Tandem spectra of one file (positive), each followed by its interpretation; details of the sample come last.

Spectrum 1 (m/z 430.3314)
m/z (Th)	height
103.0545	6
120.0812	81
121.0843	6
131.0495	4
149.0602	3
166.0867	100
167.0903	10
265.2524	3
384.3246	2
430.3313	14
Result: Fragment formulas: 166.0867 C9H12NO2+, 120.0812 C8H10N+, 103.0545 C8H7+. The ion is C27H44NO3+. Class: Carboxylic acids and derivatives. Confidence 1.00. Retention 10.0 min.

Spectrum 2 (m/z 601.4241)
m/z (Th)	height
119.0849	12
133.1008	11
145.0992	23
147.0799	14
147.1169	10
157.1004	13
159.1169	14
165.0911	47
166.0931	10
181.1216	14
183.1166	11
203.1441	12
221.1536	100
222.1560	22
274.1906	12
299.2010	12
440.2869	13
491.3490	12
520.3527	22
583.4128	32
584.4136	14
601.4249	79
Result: Fragment formulas: 221.1536 C14H21O2+, 165.0911 C10H13O2+. The ion is C40H57O4+. Confidence 0.97. Retention 10.2 min.

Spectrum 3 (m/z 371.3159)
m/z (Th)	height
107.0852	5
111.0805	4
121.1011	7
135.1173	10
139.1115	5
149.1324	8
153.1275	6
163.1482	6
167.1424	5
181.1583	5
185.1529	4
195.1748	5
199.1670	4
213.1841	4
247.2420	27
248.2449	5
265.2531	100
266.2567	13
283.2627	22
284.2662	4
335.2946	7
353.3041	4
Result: Fragments: 283.2627 C18H35O2+, 265.2531 C18H33O+, 135.1173 C10H15+. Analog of MG 18:1; mass difference +14.0157, +CH2. Likely C22H42O4, observed as [M+H]+. Likely change: one more CH2 (methylated form or homolog). The link is tentative. Retention 10.3 min.

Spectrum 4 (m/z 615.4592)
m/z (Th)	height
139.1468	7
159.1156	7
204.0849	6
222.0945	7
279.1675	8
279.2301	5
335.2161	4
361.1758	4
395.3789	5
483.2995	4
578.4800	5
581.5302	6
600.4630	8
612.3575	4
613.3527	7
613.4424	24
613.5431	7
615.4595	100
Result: Unknown. Retention 10.4 min.

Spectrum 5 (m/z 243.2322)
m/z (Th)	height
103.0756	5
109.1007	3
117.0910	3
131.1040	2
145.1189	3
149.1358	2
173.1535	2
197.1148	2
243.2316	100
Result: Main product ions: 117.0910 C6H13O2+, 109.1007 C8H13+, 103.0756 C5H11O2+. Ion C15H31O2+, likely [M+H]+ of C15H30O2; structure open. Confidence 0.98. Retention 10.5 min.
Chance of each structure for C15H30O2 [M+H]+: 0.46 Methyl tetradecanoate, CCCCCCCCCCCCCC(=O)OC | 0.54 not listed

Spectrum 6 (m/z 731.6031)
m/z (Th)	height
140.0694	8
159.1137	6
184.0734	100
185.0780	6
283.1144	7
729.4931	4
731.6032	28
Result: Lipid: SM 36:1;O2 (C41H83N2O6P, [M+H]+). Only the total of carbons and double bonds is known. Retention 10.5 min.

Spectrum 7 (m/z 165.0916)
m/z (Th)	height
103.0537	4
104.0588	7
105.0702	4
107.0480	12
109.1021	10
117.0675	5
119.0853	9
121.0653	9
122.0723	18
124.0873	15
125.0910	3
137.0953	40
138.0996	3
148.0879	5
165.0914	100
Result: Ion C10H13O2+, likely [M+H]+ of C10H12O2; structure open. Confidence 0.91. Retention 10.7 min.

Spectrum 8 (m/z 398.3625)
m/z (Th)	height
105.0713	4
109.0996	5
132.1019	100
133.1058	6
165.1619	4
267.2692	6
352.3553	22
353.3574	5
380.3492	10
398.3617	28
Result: Main product ions: 352.3553 C23H46NO+, 267.2692 C18H35O+, 132.1019 C6H14NO2+. Ion C24H48NO3+, likely [M+H]+ of C24H47NO3; structure open. Class: Carboxylic acids and derivatives. Confidence 0.92. Retention 10.7 min.
Chance of each structure for C24H47NO3 [M+H]+: 0.34 4-methyl-2-(octadecanoylamino)pentanoic acid, CCCCCCCCCCCCCCCCCC(=O)NC(CC(C)C)C(=O)O | 0.05 3-methyl-2-(octadecanoylamino)pentanoic acid, CCCCCCCCCCCCCCCCCC(=O)NC(C(=O)O)C(C)CC | 0.61 not listed

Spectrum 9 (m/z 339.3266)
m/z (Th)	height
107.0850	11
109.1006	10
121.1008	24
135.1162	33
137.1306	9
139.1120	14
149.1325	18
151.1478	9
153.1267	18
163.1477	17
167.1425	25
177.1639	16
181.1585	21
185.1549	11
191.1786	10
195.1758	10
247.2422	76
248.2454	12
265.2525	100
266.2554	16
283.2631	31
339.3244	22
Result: Fragments: 283.2631 C18H35O2+, 265.2525 C18H33O+, 135.1162 C10H15+. The ion is C22H43O2+. Class: Fatty Acyls. Confidence 1.00. Retention 10.8 min.

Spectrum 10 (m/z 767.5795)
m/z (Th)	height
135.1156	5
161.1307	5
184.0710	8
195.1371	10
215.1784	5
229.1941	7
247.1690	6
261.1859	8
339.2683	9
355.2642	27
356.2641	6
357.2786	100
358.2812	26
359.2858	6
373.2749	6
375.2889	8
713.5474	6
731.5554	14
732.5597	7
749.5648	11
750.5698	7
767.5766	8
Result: Main product ions: 357.2786 C24H37O2+, 355.2642 C24H35O2+. The ion is C48H79O7+. Class: Steroids and steroid derivatives. Confidence 1.00. Retention 10.8 min.

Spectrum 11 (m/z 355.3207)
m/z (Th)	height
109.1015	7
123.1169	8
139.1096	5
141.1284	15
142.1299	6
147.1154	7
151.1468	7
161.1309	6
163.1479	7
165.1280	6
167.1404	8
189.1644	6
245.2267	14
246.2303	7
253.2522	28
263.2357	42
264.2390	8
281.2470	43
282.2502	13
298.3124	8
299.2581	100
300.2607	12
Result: Peaks explained: 299.2581 C18H35O3+, 281.2470 C18H33O2+. The ion is C22H43O3+. Confidence 0.98. Retention 11.0 min.

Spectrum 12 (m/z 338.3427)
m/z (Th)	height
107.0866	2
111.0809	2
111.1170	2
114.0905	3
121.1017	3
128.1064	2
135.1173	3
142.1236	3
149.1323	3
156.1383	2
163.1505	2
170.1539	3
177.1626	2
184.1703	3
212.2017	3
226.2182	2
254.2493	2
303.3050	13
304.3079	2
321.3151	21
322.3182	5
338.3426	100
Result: Main product ions: 321.3151 C22H41O+, 303.3050 C22H39+. Ion C22H44NO+, likely [M+H]+ of C22H43NO; structure open. Confidence 0.96. Retention 11.2 min.

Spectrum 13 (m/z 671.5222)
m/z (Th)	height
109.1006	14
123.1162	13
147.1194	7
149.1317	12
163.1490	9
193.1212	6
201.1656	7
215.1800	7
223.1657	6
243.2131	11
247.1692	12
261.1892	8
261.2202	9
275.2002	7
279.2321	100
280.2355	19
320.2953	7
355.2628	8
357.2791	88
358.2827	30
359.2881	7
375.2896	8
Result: Assigned ions: 357.2791 C24H37O2+, 279.2321 C18H31O2+, 149.1317 C11H17+. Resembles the [M+H]+ spectrum of *OC1CCC2(C)C(C1)CC(O)C1C2CC(O)C2(C)C(C(C)CCC(=O)O)CCC12 with * = one 18:3 acyl chain (m/z 669.5089); the precursor differs by +H2. Formula C42H70O6, [M+H]+. The link is tentative. Retention 11.3 min.

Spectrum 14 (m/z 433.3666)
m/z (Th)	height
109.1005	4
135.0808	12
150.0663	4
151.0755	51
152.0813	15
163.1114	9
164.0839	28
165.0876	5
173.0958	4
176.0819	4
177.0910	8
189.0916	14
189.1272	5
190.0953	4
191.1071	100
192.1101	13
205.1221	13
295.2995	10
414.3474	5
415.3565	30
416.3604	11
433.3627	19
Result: Assigned ions: 415.3565 C28H47O2+, 191.1071 C12H15O2+, 189.0916 C12H13O2+, 151.0755 C9H11O2+. Ion formula probably C28H49O3+. Confidence 0.62. Retention 11.3 min.

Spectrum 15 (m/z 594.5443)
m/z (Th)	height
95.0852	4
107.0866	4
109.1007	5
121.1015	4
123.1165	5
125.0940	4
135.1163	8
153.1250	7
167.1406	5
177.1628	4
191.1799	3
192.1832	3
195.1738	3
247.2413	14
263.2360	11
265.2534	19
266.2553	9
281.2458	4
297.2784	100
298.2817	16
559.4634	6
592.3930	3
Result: Fragments: 297.2784 C19H37O2+, 265.2534 C18H33O+, 263.2360 C18H31O+, 247.2413 C18H31+, 135.1163 C10H15+, 109.1007 C8H13+. Ion C37H72NO4+, likely [M+NH4]+ of C37H68O4; structure open. Confidence 0.92. Retention 11.6 min.
Chance of each structure for C37H68O4 [M+NH4]+: 0.25 methyl (Z,12R)-12-[(Z)-octadec-9-enoyl]oxyoctadec-9-enoate, CCCCCCCCC=CCCCCCCCC(=O)OC(CC=CCCCCCCCC(=O)OC)CCCCCC | 0.08 9-[(9Z,12Z)-octadeca-9,12-dienoyl]oxynonadecanoic acid, CCCCCC=CCC=CCCCCCCCC(=O)OC(CCCCCCCCCC)CCCCCCCC(=O)O | 0.67 not listed

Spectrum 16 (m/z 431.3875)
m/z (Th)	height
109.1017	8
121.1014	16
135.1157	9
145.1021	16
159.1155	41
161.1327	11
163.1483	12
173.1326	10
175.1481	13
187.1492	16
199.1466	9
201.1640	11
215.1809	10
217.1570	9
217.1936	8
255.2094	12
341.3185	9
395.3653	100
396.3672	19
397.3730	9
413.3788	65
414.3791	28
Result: Fragments: 413.3788 C29H49O+, 395.3653 C29H47+, 175.1481 C13H19+, 163.1483 C12H19+, 145.1021 C11H13+, 121.1014 C9H13+. The ion is C29H51O2+. Confidence 0.99. Retention 11.6 min.

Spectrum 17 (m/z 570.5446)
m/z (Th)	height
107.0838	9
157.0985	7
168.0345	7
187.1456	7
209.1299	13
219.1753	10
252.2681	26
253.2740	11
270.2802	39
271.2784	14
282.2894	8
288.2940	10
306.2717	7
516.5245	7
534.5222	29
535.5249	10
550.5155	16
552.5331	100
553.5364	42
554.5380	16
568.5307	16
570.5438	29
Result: Ion C35H72NO4+, likely [M+H]+ of C35H71NO4; structure open. Class: Sphingolipids. Confidence 0.93. Retention 11.8 min.

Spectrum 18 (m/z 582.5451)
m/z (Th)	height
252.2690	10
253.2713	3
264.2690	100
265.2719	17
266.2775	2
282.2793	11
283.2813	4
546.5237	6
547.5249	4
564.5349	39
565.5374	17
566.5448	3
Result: Fragment formulas: 564.5349 C36H70NO3+, 282.2793 C18H36NO+, 264.2690 C18H34N+. Ion C36H72NO4+, likely [M+H]+ of C36H71NO4; structure open. Class: Sphingolipids. Confidence 1.00. Retention 11.9 min.

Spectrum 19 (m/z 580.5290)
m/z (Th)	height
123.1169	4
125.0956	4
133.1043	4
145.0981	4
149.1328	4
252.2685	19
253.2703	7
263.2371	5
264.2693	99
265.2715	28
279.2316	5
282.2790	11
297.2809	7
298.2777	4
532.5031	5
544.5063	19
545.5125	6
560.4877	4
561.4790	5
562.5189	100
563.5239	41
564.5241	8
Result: Main product ions: 562.5189 C36H68NO3+, 544.5063 C36H66NO2+, 282.2790 C18H36NO+, 279.2316 C18H31O2+, 264.2693 C18H34N+, 252.2685 C17H34N+. Ion C36H70NO4+, likely [M+H]+ of C36H69NO4; structure open. Class: Sphingolipids. Confidence 0.98. Retention 12.0 min.

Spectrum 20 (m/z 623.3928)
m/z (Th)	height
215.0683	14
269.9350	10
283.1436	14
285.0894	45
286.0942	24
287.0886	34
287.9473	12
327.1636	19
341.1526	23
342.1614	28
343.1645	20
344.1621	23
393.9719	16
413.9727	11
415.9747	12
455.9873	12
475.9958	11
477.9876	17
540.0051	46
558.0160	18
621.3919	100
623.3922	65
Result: Unassigned. Retention 12.2 min.

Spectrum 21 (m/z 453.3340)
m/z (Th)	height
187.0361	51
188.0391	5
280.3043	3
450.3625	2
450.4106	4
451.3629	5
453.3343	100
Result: The ion is C28H46NaO3+. This ion alone may not settle the call. Confidence 0.95. Retention 12.4 min.

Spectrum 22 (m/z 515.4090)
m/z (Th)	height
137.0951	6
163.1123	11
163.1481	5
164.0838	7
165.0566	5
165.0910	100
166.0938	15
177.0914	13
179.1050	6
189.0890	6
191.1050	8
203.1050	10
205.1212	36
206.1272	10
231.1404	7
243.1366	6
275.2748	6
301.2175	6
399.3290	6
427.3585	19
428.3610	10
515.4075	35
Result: Peaks explained: 427.3585 C29H47O2+, 275.2748 C20H35+, 205.1212 C13H17O2+, 177.0914 C11H13O2+, 165.0910 C10H13O2+, 163.1123 C11H15O+. The ion is C33H55O4+. Class: Prenol lipids. Confidence 0.93. Retention 12.4 min.

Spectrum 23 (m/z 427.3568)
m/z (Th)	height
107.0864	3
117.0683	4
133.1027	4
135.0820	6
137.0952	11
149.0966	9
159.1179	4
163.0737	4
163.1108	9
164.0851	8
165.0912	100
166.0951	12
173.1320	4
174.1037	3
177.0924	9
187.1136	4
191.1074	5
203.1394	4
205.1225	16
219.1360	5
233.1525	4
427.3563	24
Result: Assigned ions: 205.1225 C13H17O2+, 165.0912 C10H13O2+, 137.0952 C9H13O+. The ion is C29H47O2+. Class: Prenol lipids. Confidence 0.94. Retention 12.5 min.
Chance of each structure for C29H46O2 [M+H]+: 0.29 CC(C)=CCCC(C)=CCCC(C)CCCC1(C)CCc2c(C)c(O)c(C)c(C)c2O1 | 0.71 not listed

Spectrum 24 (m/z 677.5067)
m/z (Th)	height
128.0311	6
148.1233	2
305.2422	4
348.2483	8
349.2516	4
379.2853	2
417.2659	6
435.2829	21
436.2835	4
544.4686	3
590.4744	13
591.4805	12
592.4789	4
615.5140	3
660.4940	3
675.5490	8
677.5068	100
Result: Ion C37H70N2NaO7+, likely [M+Na]+ of C37H70N2O7; structure open. Class: Carboxylic acids and derivatives. Confidence 0.96. Retention 12.7 min.
Chance of each structure for C37H70N2O7 [M+Na]+: 0.48 CC(C)CCCCCCCCCCCC(=O)OC(CCCCCCCCCCCC(C)C)CC(=O)NCC(=O)NC(CO)C(=O)O | 0.07 NAGlySer 15:0/17:0, CCCCCCCCCCCCCCC(=O)OC(CCCCCCCC)CCCCCCCC(=O)NCC(=O)NC(CO)C(=O)O | 0.05 CCCC(C)CCCCCCCCCC(CC(=O)NCC(=O)NC(CO)C(=O)O)OC(=O)CCCCCCCCCCCC(C)C | 0.40 not listed

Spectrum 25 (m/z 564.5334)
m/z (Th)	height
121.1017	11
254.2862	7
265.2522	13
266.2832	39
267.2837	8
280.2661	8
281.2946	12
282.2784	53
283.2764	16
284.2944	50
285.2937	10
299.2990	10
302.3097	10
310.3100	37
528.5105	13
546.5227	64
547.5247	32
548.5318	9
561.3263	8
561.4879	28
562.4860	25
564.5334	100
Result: Fragments: 546.5227 C36H68NO2+, 284.2944 C18H38NO+, 282.2784 C18H36NO+, 266.2832 C18H36N+. Ion C36H70NO3+, likely [M+H]+ of C36H69NO3; structure open. Class: Sphingolipids. Confidence 0.94. Retention 13.3 min.

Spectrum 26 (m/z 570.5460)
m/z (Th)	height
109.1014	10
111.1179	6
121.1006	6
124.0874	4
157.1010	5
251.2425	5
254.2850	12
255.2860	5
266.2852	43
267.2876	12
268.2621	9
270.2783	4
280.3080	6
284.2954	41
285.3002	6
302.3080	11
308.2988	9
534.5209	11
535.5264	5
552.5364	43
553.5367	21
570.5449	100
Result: Peaks explained: 552.5364 C35H70NO3+, 534.5209 C35H68NO2+, 284.2954 C18H38NO+, 266.2852 C18H36N+, 254.2850 C17H36N+, 109.1014 C8H13+. [M+H]+ of Cer 35:0;O3, C35H71NO4. Confidence 0.94. Retention 13.3 min.

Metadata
Sample origin: Homo sapiens
Instrument: maXis
Study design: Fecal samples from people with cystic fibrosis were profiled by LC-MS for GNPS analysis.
Material: feces
Clinical group: cystic fibrosis
Title: CF Fecal study
Keywords: cystic fibrosis, fecal
